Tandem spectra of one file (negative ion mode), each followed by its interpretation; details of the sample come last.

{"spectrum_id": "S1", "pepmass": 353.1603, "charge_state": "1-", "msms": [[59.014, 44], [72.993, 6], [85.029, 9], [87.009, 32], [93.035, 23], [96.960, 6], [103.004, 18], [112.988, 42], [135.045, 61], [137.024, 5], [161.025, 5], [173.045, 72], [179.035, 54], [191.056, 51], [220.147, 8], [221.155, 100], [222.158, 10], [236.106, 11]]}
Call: Ion formula probably C18H25O7-. Collision energy 27.5.
Peak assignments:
- 59.014 C2H3O2-
- 72.993 C2HO3-
- 85.029 C4H5O2-
- 87.009 C3H3O3-
- 93.035 C6H5O-
- 103.004 C3H3O4-
- 112.988 C4HO4-
- 135.045 C8H7O2-
- 137.024 C7H5O3-
- 161.025 C9H5O3-
- 173.045 C7H9O5-
- 179.035 C9H7O4-
- 191.056 C7H11O6-
- 221.155 C14H21O2-
- 236.106 C13H16O4-•

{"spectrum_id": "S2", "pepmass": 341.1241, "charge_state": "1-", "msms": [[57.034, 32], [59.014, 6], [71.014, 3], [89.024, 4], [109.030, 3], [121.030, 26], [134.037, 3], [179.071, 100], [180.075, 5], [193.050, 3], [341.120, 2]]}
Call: Likely formula C16H22O8 ([M-H]-, ion C16H21O8-). Class: Organooxygen compounds. Collision energy 27.5.
Candidates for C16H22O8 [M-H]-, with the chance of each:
- Myzodendrone, CC(=O)CCc1ccc(O)c(OC2OC(CO)C(O)C(O)C2O)c1: 0.10
- CC(=O)CCc1ccc(OC2OC(CO)C(O)C(O)C2O)c(O)c1: 0.06
- not listed: 0.84
Peak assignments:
- 57.034 C3H5O-
- 59.014 C2H3O2-
- 121.030 C7H5O2-
- 179.071 C10H11O3-

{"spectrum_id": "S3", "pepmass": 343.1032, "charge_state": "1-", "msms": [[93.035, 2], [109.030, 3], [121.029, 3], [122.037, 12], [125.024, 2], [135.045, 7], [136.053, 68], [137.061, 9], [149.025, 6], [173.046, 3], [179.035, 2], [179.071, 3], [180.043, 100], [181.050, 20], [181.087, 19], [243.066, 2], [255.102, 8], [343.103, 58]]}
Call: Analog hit: gentisic acid 5-O-beta-glucoside | O=C(O)c1cc(OC2OC(CO)C(O)C(O)C2O)ccc1O | [M-H]- | delta +28.0313 | +C2H4. Likely C15H20O9, observed as [M-H]-. The link is tentative. Collision energy 27.5.
Peak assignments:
- 93.035 C6H5O-
- 109.030 C6H5O2-
- 121.029 C7H5O2-
- 136.053 C8H8O2-•
- 137.061 C8H9O2-
- 179.071 C10H11O3-
- 180.043 C9H8O4-•
- 181.050 C9H9O4-
- 343.103 precursor

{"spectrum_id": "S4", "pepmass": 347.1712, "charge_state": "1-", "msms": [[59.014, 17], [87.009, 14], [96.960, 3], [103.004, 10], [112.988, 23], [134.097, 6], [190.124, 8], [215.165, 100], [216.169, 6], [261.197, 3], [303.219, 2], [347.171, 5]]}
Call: Composition C16H27O8-; not identified further. Collision energy 27.5.
Peak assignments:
- 59.014 C2H3O2-
- 87.009 C3H3O3-
- 103.004 C3H3O4-
- 112.988 C4HO4-
- 215.165 C12H23O3-
- 347.171 precursor

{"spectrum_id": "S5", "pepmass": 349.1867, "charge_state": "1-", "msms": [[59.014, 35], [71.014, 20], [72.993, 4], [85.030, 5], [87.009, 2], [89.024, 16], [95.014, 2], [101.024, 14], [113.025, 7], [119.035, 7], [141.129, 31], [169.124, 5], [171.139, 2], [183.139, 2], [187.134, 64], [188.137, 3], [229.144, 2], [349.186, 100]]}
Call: Composition C16H29O8-; not identified further. Collision energy 27.5.
Peak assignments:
- 59.014 C2H3O2-
- 71.014 C3H3O2-
- 72.993 C2HO3-
- 85.030 C4H5O2-
- 89.024 C3H5O3-
- 101.024 C4H5O3-
- 113.025 C5H5O3-
- 119.035 C4H7O4-
- 141.129 C9H17O-
- 169.124 C10H17O2-
- 187.134 C10H19O3-
- 349.186 precursor

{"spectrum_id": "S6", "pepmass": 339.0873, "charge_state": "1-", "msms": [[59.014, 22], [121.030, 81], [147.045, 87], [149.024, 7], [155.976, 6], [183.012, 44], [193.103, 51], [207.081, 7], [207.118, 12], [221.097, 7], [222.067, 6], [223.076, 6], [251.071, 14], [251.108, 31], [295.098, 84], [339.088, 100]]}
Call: Likely formula C19H16O6 ([M-H]-, ion C19H15O6-). Collision energy 27.5.
Peak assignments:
- 59.014 C2H3O2-
- 121.030 C7H5O2-
- 147.045 C9H7O2-
- 149.024 C8H5O3-
- 193.103 C15H13-
- 207.081 C15H11O-
- 207.118 C16H15-
- 221.097 C16H13O-
- 223.076 C15H11O2-
- 251.071 C16H11O3-
- 251.108 C17H15O2-
- 295.098 C18H15O4-
- 339.088 precursor

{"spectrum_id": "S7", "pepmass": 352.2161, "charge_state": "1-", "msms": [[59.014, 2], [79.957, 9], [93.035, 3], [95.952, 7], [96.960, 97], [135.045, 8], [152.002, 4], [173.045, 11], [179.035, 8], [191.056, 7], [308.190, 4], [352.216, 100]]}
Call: Likely formula C16H35NO5S ([M-H]-, ion C16H34NO5S-). Collision energy 27.5.
Candidates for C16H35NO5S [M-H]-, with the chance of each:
- CCCCCCCCCCCCN(CCO)CCOS(=O)(=O)O (in silico): 0.20
- not listed: 0.80
Peak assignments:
- 96.960 HO4S-
- 135.045 C8H7O2-
- 152.002 C3H6NO4S-
- 173.045 C7H9O5-
- 352.216 precursor

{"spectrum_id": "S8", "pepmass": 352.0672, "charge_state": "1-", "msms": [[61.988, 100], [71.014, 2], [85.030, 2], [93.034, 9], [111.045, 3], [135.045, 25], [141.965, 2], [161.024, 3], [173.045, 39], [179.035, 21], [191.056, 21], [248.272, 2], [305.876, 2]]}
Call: Ion formula probably C15H14NO9-. Collision energy 27.5.
Peak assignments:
- 93.034 C6H5O-
- 135.045 C8H7O2-
- 173.045 C7H9O5-
- 179.035 C9H7O4-

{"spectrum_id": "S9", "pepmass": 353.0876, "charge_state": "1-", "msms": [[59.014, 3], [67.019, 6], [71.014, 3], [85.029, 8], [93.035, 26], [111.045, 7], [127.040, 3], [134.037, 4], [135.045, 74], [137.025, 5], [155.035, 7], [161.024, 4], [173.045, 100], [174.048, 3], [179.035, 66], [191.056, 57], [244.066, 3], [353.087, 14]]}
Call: Putatively Cryptochlorogenic acid (C16H18O9, [M-H]-): O=C(C=Cc1ccc(O)c(O)c1)OC1C(O)CC(O)(C(=O)O)CC1O. Collision energy 27.5.
Peak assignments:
- 59.014 C2H3O2- acetate or sugar cross-ring ion
- 67.019 C4H3O-
- 71.014 C3H3O2-
- 85.029 C4H5O2-
- 93.035 C6H5O-
- 111.045 C6H7O2-
- 127.040 C6H7O3-
- 135.045 C8H7O2- (*C=Cc1ccc(O)c(O)c1)
- 137.025 C7H5O3-
- 155.035 C7H7O4-
- 161.024 C9H5O3- (*C(=O)C=Cc1ccc(O)c(O)c1)
- 173.045 C7H9O5- (*C1C(O)CC(O)(C(=O)O)CC1O)
- 179.035 C9H7O4- caffeate
- 191.056 C7H11O6- quinate
- 353.087 precursor

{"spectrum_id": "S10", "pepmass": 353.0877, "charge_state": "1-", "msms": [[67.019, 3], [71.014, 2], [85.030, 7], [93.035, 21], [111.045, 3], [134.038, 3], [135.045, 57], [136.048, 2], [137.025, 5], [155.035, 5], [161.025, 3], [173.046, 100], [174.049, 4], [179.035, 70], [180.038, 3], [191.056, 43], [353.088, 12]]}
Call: [M-H]-, C16H18O9, O=C(C=Cc1ccc(O)c(O)c1)OC1C(O)CC(O)(C(=O)O)CC1O, Cryptochlorogenic acid [level 2]. Collision energy 27.5.
Peak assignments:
- 67.019 C4H3O-
- 71.014 C3H3O2-
- 85.030 C4H5O2-
- 93.035 C6H5O-
- 111.045 C6H7O2-
- 135.045 C8H7O2- (*C=Cc1ccc(O)c(O)c1)
- 137.025 C7H5O3-
- 155.035 C7H7O4-
- 161.025 C9H5O3- (*C(=O)C=Cc1ccc(O)c(O)c1)
- 173.046 C7H9O5- (*C1C(O)CC(O)(C(=O)O)CC1O)
- 179.035 C9H7O4- caffeate
- 191.056 C7H11O6- quinate
- 353.088 precursor

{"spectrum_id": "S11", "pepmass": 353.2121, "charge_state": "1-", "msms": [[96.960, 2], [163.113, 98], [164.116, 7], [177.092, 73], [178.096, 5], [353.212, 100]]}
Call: Likely formula C23H30O3 ([M-H]-, ion C23H29O3-). Class: Benzene and substituted derivatives. Collision energy 27.5.
Candidates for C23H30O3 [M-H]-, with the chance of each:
- Cc1cc(Cc2cc(C)cc(C(C)(C)C=O)c2O)c(O)c(C(C)(C)C)c1 (in silico): 0.10
- Cc1cc(C(C)(C)C)cc(Cc2cc(C(C)(C)C)cc(C=O)c2O)c1O: 0.09
- Cc1cc(Cc2cc(C=O)cc(C(C)(C)C)c2O)c(O)c(C(C)(C)C)c1 (in silico): 0.04
- bis(3-tert-butyl-2-hydroxy-5-methylphenyl)methanone, Cc1cc(C(=O)c2cc(C)cc(C(C)(C)C)c2O)c(O)c(C(C)(C)C)c1: 0.03
- not listed: 0.74
Peak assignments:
- 163.113 C11H15O-
- 177.092 C11H13O2-
- 353.212 precursor

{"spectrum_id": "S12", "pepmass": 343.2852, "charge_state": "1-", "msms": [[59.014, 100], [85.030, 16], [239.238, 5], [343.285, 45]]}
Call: Likely formula C20H40O4 ([M-H]-, ion C20H39O4-). Collision energy 27.5.
Candidates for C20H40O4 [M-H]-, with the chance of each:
- CCCCCCCCCCCCCCCC(O)CC(O)CC(=O)O (in silico): 0.15
- not listed: 0.85
Peak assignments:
- 59.014 C2H3O2-
- 85.030 C4H5O2-
- 239.238 C16H31O-
- 343.285 precursor

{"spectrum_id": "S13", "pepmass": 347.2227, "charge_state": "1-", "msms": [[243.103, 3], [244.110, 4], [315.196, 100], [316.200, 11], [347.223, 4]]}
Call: Likely formula C21H32O4 ([M-H]-, ion C21H31O4-). Collision energy 27.5.
Candidates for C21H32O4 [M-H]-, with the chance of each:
- Taxodistine a, COC1c2cc(C(C)C)c(O)c(O)c2C2(C)CCCC(C)(C)C2C1O: 0.19
- not listed: 0.81
Peak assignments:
- 315.196 C20H27O3-
- 347.223 precursor

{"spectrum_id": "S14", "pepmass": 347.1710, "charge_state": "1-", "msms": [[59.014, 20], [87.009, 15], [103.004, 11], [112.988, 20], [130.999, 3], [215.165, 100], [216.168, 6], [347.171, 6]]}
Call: Composition C16H27O8-; not identified further. Collision energy 27.5.
Peak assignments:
- 59.014 C2H3O2-
- 87.009 C3H3O3-
- 103.004 C3H3O4-
- 112.988 C4HO4-
- 215.165 C12H23O3-
- 347.171 precursor

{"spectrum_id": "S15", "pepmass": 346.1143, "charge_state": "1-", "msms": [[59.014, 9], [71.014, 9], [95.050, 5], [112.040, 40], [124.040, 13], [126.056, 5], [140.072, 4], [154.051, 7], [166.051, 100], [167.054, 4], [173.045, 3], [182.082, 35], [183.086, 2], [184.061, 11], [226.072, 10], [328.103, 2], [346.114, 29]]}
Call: Likely formula C14H21NO9 ([M-H]-, ion C14H20NO9-). Collision energy 27.5.
Peak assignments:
- 59.014 C2H3O2-
- 71.014 C3H3O2-
- 95.050 C6H7O-
- 112.040 C5H6NO2-
- 124.040 C6H6NO2-
- 126.056 C6H8NO2-
- 140.072 C7H10NO2-
- 154.051 C7H8NO3-
- 166.051 C8H8NO3-
- 182.082 C9H12NO3-
- 184.061 C8H10NO4-
- 226.072 C10H12NO5-
- 346.114 precursor

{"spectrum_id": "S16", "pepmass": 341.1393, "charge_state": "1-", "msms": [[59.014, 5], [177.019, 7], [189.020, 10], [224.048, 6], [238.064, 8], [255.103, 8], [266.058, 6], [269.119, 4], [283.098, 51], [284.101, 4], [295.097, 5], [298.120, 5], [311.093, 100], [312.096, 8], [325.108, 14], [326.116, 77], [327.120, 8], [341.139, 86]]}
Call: Likely formula C20H22O5 ([M-H]-, ion C20H21O5-). Collision energy 27.5.
Peak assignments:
- 59.014 C2H3O2-
- 177.019 C9H5O4-
- 255.103 C16H15O3-
- 269.119 C17H17O3-
- 283.098 C17H15O4-
- 311.093 C18H15O5-
- 325.108 C19H17O5-
- 326.116 C19H18O5-•
- 341.139 precursor

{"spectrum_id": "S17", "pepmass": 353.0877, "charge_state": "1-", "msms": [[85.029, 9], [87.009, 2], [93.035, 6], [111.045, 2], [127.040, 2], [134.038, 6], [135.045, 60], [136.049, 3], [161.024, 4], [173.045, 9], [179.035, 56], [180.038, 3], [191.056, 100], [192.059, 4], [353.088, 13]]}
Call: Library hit: Chlorogenic Acid; C16H18O9; [M-H]-; O=C(C=Cc1ccc(O)c(O)c1)OC1CC(O)(C(=O)O)CC(O)C1O. Ambiguous: Cryptochlorogenic acid (O=C(C=Cc1ccc(O)c(O)c1)OC1C(O)CC(O)(C(=O)O)CC1O) fits too. Collision energy 27.5.
Peak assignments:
- 85.029 C4H5O2-
- 87.009 C3H3O3-
- 93.035 C6H5O-
- 111.045 C6H7O2-
- 127.040 C6H7O3-
- 135.045 C8H7O2-
- 161.024 C9H5O3-
- 173.045 C7H9O5-
- 179.035 C9H7O4-
- 191.056 C7H11O6-
- 353.088 precursor

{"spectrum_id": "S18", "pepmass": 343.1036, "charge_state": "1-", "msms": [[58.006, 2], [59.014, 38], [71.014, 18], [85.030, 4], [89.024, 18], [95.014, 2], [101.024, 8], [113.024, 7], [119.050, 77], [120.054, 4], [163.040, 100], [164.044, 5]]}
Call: Likely formula C15H20O9 ([M-H]-, ion C15H19O9-). Collision energy 27.5.
Peak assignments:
- 59.014 C2H3O2-
- 71.014 C3H3O2-
- 89.024 C3H5O3-
- 101.024 C4H5O3-
- 113.024 C5H5O3-
- 119.050 C8H7O-
- 163.040 C9H7O3-

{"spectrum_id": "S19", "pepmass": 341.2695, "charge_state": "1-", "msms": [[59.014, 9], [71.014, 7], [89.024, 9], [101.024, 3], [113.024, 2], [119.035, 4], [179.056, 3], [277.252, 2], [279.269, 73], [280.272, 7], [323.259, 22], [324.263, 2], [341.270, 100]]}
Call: Likely formula C20H38O4 ([M-H]-, ion C20H37O4-). Class: Fatty Acyls. Collision energy 27.5.
Candidates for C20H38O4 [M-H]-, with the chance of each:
- Eicosanedioic acid, O=C(O)CCCCCCCCCCCCCCCCCCC(=O)O: 0.29
- 2,6,10,14-tetramethylhexadecanedioic acid, CC(CCCC(C)CCCC(C)C(=O)O)CCCC(C)CC(=O)O: 0.08
- not listed: 0.63
Peak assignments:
- 59.014 C2H3O2-
- 71.014 C3H3O2-
- 89.024 C3H5O3-
- 119.035 C4H7O4-
- 279.269 C19H35O-
- 323.259 C20H35O3-
- 341.270 precursor

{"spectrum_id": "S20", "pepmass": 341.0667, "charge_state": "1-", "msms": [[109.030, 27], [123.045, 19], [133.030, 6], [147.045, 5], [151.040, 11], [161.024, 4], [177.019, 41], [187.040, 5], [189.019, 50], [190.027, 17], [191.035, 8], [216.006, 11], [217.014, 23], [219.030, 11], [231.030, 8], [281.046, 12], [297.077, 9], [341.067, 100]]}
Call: Composition C18H13O7-; not identified further. Collision energy 27.5.
Peak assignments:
- 109.030 C6H5O2-
- 123.045 C7H7O2-
- 133.030 C8H5O2-
- 147.045 C9H7O2-
- 151.040 C8H7O3-
- 161.024 C9H5O3-
- 177.019 C9H5O4-
- 187.040 C11H7O3-
- 190.027 C10H6O4-•
- 191.035 C10H7O4-
- 219.030 C11H7O5-
- 231.030 C12H7O5-
- 281.046 C16H9O5-
- 297.077 C17H13O5-
- 341.067 precursor

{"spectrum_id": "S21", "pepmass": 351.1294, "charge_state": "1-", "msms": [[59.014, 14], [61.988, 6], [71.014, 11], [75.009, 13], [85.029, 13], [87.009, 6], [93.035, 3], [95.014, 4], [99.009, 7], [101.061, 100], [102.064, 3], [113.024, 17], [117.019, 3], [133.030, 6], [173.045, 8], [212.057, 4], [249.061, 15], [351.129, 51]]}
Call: Likely formula C14H24O10 ([M-H]-, ion C14H23O10-). Collision energy 27.5.
Peak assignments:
- 59.014 C2H3O2-
- 71.014 C3H3O2-
- 75.009 C2H3O3-
- 85.029 C4H5O2-
- 87.009 C3H3O3-
- 99.009 C4H3O3-
- 101.061 C5H9O2-
- 113.024 C5H5O3-
- 133.030 C8H5O2-
- 173.045 C7H9O5-
- 249.061 C9H13O8-
- 351.129 precursor

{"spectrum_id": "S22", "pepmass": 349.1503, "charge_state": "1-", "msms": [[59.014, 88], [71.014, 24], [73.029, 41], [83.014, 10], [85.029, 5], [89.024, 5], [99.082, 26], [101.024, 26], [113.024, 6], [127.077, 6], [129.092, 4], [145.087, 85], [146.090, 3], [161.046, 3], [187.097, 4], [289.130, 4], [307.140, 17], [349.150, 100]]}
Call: Likely formula C15H26O9 ([M-H]-, ion C15H25O9-). Collision energy 27.5.
Peak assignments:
- 59.014 C2H3O2-
- 71.014 C3H3O2-
- 73.029 C3H5O2-
- 83.014 C4H3O2-
- 85.029 C4H5O2-
- 89.024 C3H5O3-
- 99.082 C6H11O-
- 101.024 C4H5O3-
- 113.024 C5H5O3-
- 127.077 C7H11O2-
- 129.092 C7H13O2-
- 145.087 C7H13O3-
- 187.097 C9H15O4-
- 289.130 C13H21O7-
- 307.140 C13H23O8-
- 349.150 precursor

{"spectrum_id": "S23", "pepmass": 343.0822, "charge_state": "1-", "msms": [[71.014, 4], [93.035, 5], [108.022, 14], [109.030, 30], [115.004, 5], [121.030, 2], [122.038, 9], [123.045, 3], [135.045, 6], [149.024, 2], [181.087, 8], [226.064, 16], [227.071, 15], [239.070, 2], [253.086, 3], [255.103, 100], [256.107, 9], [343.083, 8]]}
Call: Likely formula C18H16O7 ([M-H]-, ion C18H15O7-). Collision energy 27.5.
Peak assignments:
- 93.035 C6H5O-
- 108.022 C6H4O2-•
- 109.030 C6H5O2-
- 115.004 C4H3O4-
- 135.045 C8H7O2-
- 226.064 C14H10O3-•
- 227.071 C14H11O3-
- 255.103 C16H15O3-
- 343.083 precursor

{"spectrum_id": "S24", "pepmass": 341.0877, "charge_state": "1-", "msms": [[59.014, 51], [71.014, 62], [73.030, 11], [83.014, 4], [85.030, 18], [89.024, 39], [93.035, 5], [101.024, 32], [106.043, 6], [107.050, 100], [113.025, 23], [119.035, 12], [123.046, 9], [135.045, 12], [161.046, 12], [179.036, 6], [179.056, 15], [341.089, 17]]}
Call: Composition C15H17O9-; not identified further. Collision energy 27.5.
Peak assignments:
- 59.014 C2H3O2-
- 71.014 C3H3O2-
- 73.030 C3H5O2-
- 83.014 C4H3O2-
- 85.030 C4H5O2-
- 89.024 C3H5O3-
- 93.035 C6H5O-
- 101.024 C4H5O3-
- 107.050 C7H7O-
- 113.025 C5H5O3-
- 119.035 C4H7O4-
- 123.046 C7H7O2-
- 135.045 C8H7O2-
- 161.046 C6H9O5-
- 179.036 C9H7O4-
- 179.056 C6H11O6-
- 341.089 precursor

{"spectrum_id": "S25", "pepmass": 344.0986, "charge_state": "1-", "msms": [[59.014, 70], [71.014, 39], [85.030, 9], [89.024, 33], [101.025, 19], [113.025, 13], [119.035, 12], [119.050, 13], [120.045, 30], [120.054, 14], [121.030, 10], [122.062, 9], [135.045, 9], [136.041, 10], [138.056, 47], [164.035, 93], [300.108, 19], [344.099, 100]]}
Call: Likely formula C14H19NO9 ([M-H]-, ion C14H18NO9-). Collision energy 27.5.
Candidates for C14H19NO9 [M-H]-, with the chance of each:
- Cc1ncc(COC2OC(CO)C(O)C(O)C2O)c(C(=O)O)c1O (in silico): 0.12
- not listed: 0.88
Peak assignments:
- 59.014 C2H3O2-
- 71.014 C3H3O2-
- 85.030 C4H5O2-
- 89.024 C3H5O3-
- 101.025 C4H5O3-
- 113.025 C5H5O3-
- 119.035 C4H7O4-
- 119.050 C8H7O-
- 120.045 C7H6NO-
- 121.030 C7H5O2-
- 122.062 C7H8NO-
- 135.045 C8H7O2-
- 136.041 C7H6NO2-
- 138.056 C7H8NO2-
- 164.035 C8H6NO3-
- 300.108 C13H18NO7-
- 344.099 precursor

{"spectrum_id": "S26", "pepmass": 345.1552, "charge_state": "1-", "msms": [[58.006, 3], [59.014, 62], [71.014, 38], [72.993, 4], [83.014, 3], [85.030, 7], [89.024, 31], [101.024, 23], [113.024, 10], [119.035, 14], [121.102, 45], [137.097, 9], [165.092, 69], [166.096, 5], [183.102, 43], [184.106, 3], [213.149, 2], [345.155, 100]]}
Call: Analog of Hydroxytyrosol 1-O-glucoside (OCC1OC(OCCc2ccc(O)c(O)c2)C(O)C(O)C1O); mass difference +30.0470, +C2H6. So [M-H]- of C16H26O8. The scaffold is a hypothesis. Collision energy 27.5.
Peak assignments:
- 59.014 C2H3O2-
- 71.014 C3H3O2-
- 72.993 C2HO3-
- 83.014 C4H3O2-
- 85.030 C4H5O2-
- 89.024 C3H5O3-
- 101.024 C4H5O3-
- 113.024 C5H5O3-
- 119.035 C4H7O4-
- 165.092 C10H13O2-
- 183.102 C10H15O3-
- 345.155 precursor

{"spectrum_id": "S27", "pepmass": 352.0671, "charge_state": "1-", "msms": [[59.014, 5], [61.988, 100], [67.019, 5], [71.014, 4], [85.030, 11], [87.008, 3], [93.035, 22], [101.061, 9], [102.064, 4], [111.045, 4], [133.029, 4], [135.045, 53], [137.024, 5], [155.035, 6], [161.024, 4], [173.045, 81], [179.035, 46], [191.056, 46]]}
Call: Ion formula probably C15H14NO9-. Collision energy 27.5.
Peak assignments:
- 59.014 C2H3O2-
- 67.019 C4H3O-
- 71.014 C3H3O2-
- 85.030 C4H5O2-
- 93.035 C6H5O-
- 101.061 C5H9O2-
- 133.029 C8H5O2-
- 135.045 C8H7O2-
- 137.024 C7H5O3-
- 155.035 C7H7O4-
- 173.045 C7H9O5-
- 179.035 C9H7O4-

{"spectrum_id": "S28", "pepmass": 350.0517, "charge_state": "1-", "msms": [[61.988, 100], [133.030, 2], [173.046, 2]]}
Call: The ion is best explained as C15H12NO9-. Collision energy 27.5.

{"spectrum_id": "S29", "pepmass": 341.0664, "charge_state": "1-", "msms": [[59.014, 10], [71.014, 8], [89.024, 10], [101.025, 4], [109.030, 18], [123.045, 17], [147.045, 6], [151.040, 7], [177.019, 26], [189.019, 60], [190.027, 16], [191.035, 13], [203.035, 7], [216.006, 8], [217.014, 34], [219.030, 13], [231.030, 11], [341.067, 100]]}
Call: Likely formula C18H14O7 ([M-H]-, ion C18H13O7-). Collision energy 27.5.
Candidates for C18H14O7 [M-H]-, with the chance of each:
- O=c1ccc2c(O)cc3c(c2o1)CC(O)C(c1ccc(O)c(O)c1)O3: 0.20
- Phyllocoumarin, O=c1ccc2c3c(c(O)cc2o1)CC(O)C(c1ccc(O)c(O)c1)O3: 0.10
- not listed: 0.70
Peak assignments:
- 59.014 C2H3O2-
- 71.014 C3H3O2-
- 89.024 C3H5O3-
- 101.025 C4H5O3-
- 109.030 C6H5O2-
- 123.045 C7H7O2-
- 147.045 C9H7O2-
- 151.040 C8H7O3-
- 177.019 C9H5O4-
- 190.027 C10H6O4-•
- 191.035 C10H7O4-
- 203.035 C11H7O4-
- 219.030 C11H7O5-
- 231.030 C12H7O5-
- 341.067 precursor

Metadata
Study organism: Tamarindus indica
Acquired on: Q Exactive
Study: Reference metabolome of Tamarindus indica, several tissues, redundant spectra removed
